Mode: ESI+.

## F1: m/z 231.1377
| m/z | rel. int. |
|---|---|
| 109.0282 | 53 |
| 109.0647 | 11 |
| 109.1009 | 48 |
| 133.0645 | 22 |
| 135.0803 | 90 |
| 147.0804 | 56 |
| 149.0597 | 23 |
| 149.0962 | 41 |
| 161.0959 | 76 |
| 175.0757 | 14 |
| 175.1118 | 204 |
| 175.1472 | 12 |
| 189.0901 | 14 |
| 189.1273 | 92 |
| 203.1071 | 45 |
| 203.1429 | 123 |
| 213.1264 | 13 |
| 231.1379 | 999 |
Composition C15H19O2+; not identified further. (p = 1.00). Retention time: 9.3 min.
Assigned peaks: m/z 109.0282 C6H5O2+; m/z 109.0647 C7H9O+; m/z 109.1009 C8H13+; m/z 133.0645 C9H9O+ loss of C6H10O; m/z 135.0803 C9H11O+ loss of C6H8O; m/z 147.0804 C10H11O+ loss of C5H8O; m/z 149.0597 C9H9O2+ loss of C6H10; m/z 149.0962 C10H13O+ loss of C5H6O; m/z 161.0959 C11H13O+ loss of C4H6O; m/z 175.0757 C11H11O2+ loss of C4H8; m/z 175.1118 C12H15O+ loss of C3H4O; m/z 175.1472 C13H19+ loss of C2O2; m/z 189.0901 C12H13O2+ loss of C3H6; m/z 189.1273 C13H17O+ loss of C2H2O; m/z 203.1071 C13H15O2+ loss of C2H4; m/z 203.1429 C14H19O+ loss of CO; m/z 213.1264 C15H17O+ loss of H2O; m/z 231.1379 C15H19O2+ (precursor)

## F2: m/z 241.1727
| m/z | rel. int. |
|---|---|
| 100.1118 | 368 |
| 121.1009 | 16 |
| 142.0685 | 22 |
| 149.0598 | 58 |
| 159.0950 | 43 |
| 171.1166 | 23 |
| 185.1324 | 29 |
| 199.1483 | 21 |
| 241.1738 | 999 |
[M+H]+ of C13H24N2S: N,N'-Dicyclohexylthiourea, S=C(NC1CCCCC1)NC1CCCCC1, or an isomer much like it. Class: Thioureas. (p = 0.93). Retention time: 9.3 min.
Structure candidates for C13H24N2S [M+H]+, most likely first: N,N'-Dicyclohexylthiourea, S=C(NC1CCCCC1)NC1CCCCC1 (42%); not listed (58%)
Assigned peaks: m/z 100.1118 C6H14N+; m/z 121.1009 C9H13+; m/z 142.0685 C7H12NS+ loss of C6H13N; m/z 159.0950 C7H15N2S+ loss of C6H10; m/z 241.1738 C13H25N2S+ (precursor)

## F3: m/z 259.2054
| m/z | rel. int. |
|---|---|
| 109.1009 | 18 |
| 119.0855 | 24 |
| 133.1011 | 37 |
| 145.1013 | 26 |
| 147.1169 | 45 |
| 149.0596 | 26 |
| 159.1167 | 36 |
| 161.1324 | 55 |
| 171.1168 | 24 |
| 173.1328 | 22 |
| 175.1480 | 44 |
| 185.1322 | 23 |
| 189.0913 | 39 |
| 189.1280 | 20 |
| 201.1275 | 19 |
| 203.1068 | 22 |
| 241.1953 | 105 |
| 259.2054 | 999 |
Composition C18H27O+; not identified further. (p = 1.00). Retention time: 9.3 min.
Assigned peaks: m/z 109.1009 C8H13+; m/z 119.0855 C9H11+; m/z 133.1011 C10H13+; m/z 145.1013 C11H13+; m/z 147.1169 C11H15+; m/z 159.1167 C12H15+; m/z 161.1324 C12H17+ loss of C6H10O; m/z 171.1168 C13H15+ loss of C5H12O; m/z 173.1328 C13H17+ loss of C5H10O; m/z 175.1480 C13H19+ loss of C5H8O; m/z 185.1322 C14H17+ loss of C4H10O; m/z 189.1280 C13H17O+ loss of C5H10; m/z 201.1275 C14H17O+ loss of C4H10; m/z 241.1953 C18H25+ loss of H2O; m/z 259.2054 C18H27O+ (precursor)

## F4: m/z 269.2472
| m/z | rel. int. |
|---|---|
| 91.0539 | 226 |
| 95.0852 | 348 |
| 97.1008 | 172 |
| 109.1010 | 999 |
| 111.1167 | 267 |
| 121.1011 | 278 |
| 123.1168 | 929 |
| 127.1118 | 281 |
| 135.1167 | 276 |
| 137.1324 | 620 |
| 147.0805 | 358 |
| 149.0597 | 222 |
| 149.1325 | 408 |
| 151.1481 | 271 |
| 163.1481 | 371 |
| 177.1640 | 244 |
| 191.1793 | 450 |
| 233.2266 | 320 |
Composition C17H33O2+; not identified further. (p = 1.00). Retention time: 13.0 min.
Assigned peaks: m/z 91.0539 C7H7+; m/z 95.0852 C7H11+; m/z 97.1008 C7H13+; m/z 109.1010 C8H13+; m/z 111.1167 C8H15+; m/z 121.1011 C9H13+; m/z 123.1168 C9H15+; m/z 127.1118 C8H15O+; m/z 135.1167 C10H15+; m/z 137.1324 C10H17+; m/z 151.1481 C11H19+; m/z 191.1793 C14H23+ loss of C3H10O2; m/z 233.2266 C17H29+ loss of 2 H2O

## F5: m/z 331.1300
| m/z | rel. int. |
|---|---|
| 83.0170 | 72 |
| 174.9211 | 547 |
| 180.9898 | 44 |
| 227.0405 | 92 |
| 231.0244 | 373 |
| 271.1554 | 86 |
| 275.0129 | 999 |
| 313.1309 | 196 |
No annotation. Retention time: 10.1 min.

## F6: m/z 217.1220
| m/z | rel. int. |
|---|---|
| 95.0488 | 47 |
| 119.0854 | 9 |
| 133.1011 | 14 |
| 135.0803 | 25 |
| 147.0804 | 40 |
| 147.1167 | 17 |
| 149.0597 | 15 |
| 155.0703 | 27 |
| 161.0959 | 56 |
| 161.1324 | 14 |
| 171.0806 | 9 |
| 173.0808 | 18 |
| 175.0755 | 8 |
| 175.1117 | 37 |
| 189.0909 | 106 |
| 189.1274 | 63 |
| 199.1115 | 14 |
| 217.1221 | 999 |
Composition C14H17O2+; not identified further. (p = 0.98). Retention time: 8.6 min.
Assigned peaks: m/z 95.0488 C6H7O+; m/z 119.0854 C9H11+ loss of C5H6O2; m/z 133.1011 C10H13+ loss of C4H4O2; m/z 135.0803 C9H11O+ loss of C5H6O; m/z 147.0804 C10H11O+ loss of C4H6O; m/z 147.1167 C11H15+ loss of C3H2O2; m/z 149.0597 C9H9O2+ loss of C5H8; m/z 161.0959 C11H13O+ loss of C3H4O; m/z 161.1324 C12H17+ loss of C2O2; m/z 171.0806 C12H11O+ loss of C2H6O; m/z 175.0755 C11H11O2+ loss of C3H6; m/z 175.1117 C12H15O+ loss of C2H2O; m/z 189.0909 C12H13O2+ loss of C2H4; m/z 189.1274 C13H17O+ loss of CO; m/z 199.1115 C14H15O+ loss of H2O; m/z 217.1221 C14H17O2+ (precursor)

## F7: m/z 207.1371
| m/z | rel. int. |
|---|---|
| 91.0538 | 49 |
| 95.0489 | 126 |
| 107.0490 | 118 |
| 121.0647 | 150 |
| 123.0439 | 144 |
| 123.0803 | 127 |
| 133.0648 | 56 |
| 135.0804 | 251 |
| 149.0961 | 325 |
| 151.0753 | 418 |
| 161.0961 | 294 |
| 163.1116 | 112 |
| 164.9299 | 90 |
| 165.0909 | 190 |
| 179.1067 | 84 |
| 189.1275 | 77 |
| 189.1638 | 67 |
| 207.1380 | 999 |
Ion C13H19O2+, likely [M+H]+ of C13H18O2; structure open. (p = 0.78). Retention time: 8.5 min.
Assigned peaks: m/z 91.0538 C7H7+; m/z 95.0489 C6H7O+; m/z 107.0490 C7H7O+; m/z 121.0647 C8H9O+ loss of C5H10O; m/z 123.0439 C7H7O2+ loss of C6H12; m/z 123.0803 C8H11O+ loss of C5H8O; m/z 133.0648 C9H9O+ loss of C4H10O; m/z 135.0804 C9H11O+ loss of C4H8O; m/z 149.0961 C10H13O+ loss of C3H6O; m/z 151.0753 C9H11O2+ loss of C4H8; m/z 161.0961 C11H13O+ loss of C2H6O; m/z 163.1116 C11H15O+ loss of C2H4O; m/z 165.0909 C10H13O2+ loss of C3H6; m/z 179.1067 C11H15O2+ loss of C2H4; m/z 189.1275 C13H17O+ loss of H2O; m/z 207.1380 C13H19O2+ (precursor)

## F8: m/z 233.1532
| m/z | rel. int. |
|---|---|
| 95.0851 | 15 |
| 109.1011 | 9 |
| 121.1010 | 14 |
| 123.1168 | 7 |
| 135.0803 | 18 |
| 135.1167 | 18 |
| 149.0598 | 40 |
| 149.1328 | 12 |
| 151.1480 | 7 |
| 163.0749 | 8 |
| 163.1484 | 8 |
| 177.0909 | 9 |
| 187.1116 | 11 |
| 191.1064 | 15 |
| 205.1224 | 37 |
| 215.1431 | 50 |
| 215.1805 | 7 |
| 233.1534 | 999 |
Composition C15H21O2+; not identified further. (p = 1.00). Retention time: 10.5 min.
Assigned peaks: m/z 95.0851 C7H11+; m/z 109.1011 C8H13+; m/z 121.1010 C9H13+; m/z 123.1168 C9H15+; m/z 135.0803 C9H11O+ loss of C6H10O; m/z 135.1167 C10H15+ loss of C5H6O2; m/z 149.0598 C9H9O2+ loss of C6H12; m/z 149.1328 C11H17+ loss of C4H4O2; m/z 151.1480 C11H19+ loss of C4H2O2; m/z 163.0749 C10H11O2+ loss of C5H10; m/z 163.1484 C12H19+ loss of C3H2O2; m/z 177.0909 C11H13O2+ loss of C4H8; m/z 187.1116 C13H15O+ loss of C2H6O; m/z 191.1064 C12H15O2+ loss of C3H6; m/z 205.1224 C13H17O2+ loss of C2H4; m/z 215.1431 C15H19O+ loss of H2O; m/z 233.1534 C15H21O2+ (precursor)

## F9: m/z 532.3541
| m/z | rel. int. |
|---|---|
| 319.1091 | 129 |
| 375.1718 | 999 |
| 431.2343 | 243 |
Level 4: C31H50NO4P | [M+H]+. Retention time: 12.0 min.
Assigned peaks: m/z 319.1091 C17H20O4P+; m/z 375.1718 C21H28O4P+; m/z 431.2343 C25H36O4P+

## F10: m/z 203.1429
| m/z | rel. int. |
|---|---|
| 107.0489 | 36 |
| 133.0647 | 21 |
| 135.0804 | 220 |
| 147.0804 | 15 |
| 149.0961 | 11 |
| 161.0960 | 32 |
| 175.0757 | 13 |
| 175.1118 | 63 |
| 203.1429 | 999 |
Composition C14H19O+; not identified further. (p = 0.99). Retention time: 9.4 min.
Assigned peaks: m/z 107.0489 C7H7O+ loss of C7H12; m/z 133.0647 C9H9O+ loss of C5H10; m/z 135.0804 C9H11O+ loss of C5H8; m/z 147.0804 C10H11O+ loss of C4H8; m/z 149.0961 C10H13O+ loss of C4H6; m/z 161.0960 C11H13O+ loss of C3H6; m/z 175.1118 C12H15O+ loss of C2H4; m/z 203.1429 C14H19O+ (precursor)

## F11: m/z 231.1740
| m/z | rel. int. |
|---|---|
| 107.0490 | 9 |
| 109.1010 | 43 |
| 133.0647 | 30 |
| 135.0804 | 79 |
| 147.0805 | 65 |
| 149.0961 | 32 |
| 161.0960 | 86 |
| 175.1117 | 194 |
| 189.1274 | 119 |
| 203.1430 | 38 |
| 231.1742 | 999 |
Composition C16H23O+; not identified further. (p = 0.99). Retention time: 12.4 min.
Assigned peaks: m/z 107.0490 C7H7O+; m/z 109.1010 C8H13+; m/z 133.0647 C9H9O+ loss of C7H14; m/z 135.0804 C9H11O+ loss of C7H12; m/z 147.0805 C10H11O+ loss of C6H12; m/z 149.0961 C10H13O+ loss of C6H10; m/z 161.0960 C11H13O+ loss of C5H10; m/z 175.1117 C12H15O+ loss of C4H8; m/z 189.1274 C13H17O+ loss of C3H6; m/z 203.1430 C14H19O+ loss of C2H4; m/z 231.1742 C16H23O+ (precursor)

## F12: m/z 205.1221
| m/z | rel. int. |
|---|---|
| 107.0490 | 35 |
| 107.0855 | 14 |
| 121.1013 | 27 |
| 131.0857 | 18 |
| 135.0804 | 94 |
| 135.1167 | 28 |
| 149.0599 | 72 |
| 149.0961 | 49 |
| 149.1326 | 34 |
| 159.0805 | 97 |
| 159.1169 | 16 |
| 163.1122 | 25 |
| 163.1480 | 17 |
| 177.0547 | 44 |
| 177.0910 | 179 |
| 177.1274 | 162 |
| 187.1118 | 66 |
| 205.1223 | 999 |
Composition C13H17O2+; not identified further. (p = 0.99). Retention time: 9.0 min.
Assigned peaks: m/z 107.0490 C7H7O+ loss of C6H10O; m/z 107.0855 C8H11+ loss of C5H6O2; m/z 121.1013 C9H13+ loss of C4H4O2; m/z 131.0857 C10H11+ loss of C3H6O2; m/z 135.0804 C9H11O+ loss of C4H6O; m/z 135.1167 C10H15+ loss of C3H2O2; m/z 149.0599 C9H9O2+ loss of C4H8; m/z 149.0961 C10H13O+ loss of C3H4O; m/z 149.1326 C11H17+ loss of C2O2; m/z 159.0805 C11H11O+ loss of C2H6O; m/z 159.1169 C12H15+ loss of CH2O2; m/z 163.1122 C11H15O+ loss of C2H2O; m/z 177.0910 C11H13O2+ loss of C2H4; m/z 177.1274 C12H17O+ loss of CO; m/z 187.1118 C13H15O+ loss of H2O; m/z 205.1223 C13H17O2+ (precursor)

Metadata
Organism: Homo sapiens
Instrument: LTQ Orbitrap Velos
Material: Calu-3 2B4 cells
Treatment: MERS-CoV delta4b mutant infection
Method: lipidomics, positive mode
Time: 18 hours
Dataset: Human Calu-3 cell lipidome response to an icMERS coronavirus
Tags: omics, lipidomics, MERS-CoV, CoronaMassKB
